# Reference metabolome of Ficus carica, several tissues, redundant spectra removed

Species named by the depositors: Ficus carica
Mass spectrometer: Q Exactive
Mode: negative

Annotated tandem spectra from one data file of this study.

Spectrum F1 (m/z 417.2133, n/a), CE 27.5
59.0138 | 1.000 = C2H3O2-
60.0172 | 0.017
111.0817 | 0.018
125.0976 | 0.015
173.0825 | 0.012
187.0985 | 0.014
417.2163 | 0.017 = precursor
Assignment: Ion formula probably C20H33O9-.

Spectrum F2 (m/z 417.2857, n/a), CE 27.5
57.0345 | 0.091 = C3H5O-
58.0059 | 0.050
59.0138 | 1.000 = C2H3O2-
71.0139 | 0.098 = C3H3O2-
87.0452 | 0.085 = C4H7O2-
101.0243 | 0.047 = C4H5O3-
169.1237 | 0.052 = C10H17O2-
181.1238 | 0.052 = C11H17O2-
357.2644 | 0.588 = C20H37O5- (loss of C2H4O2)
358.2685 | 0.066
375.2754 | 0.196 = C20H39O6- (loss of C2H2O)
389.2908 | 0.584 = C21H41O6- (loss of CO)
390.2940 | 0.060
417.2864 | 0.787 = precursor
Assignment: The ion is C22H41O7-.

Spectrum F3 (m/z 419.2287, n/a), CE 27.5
59.0138 | 0.658 = C2H3O2-
61.9883 | 0.011
71.0137 | 0.010
87.0451 | 1.000 = C4H7O2-
88.0485 | 0.020
137.0245 | 0.010
161.0243 | 0.010
Assignment: The ion is C20H35O9-.
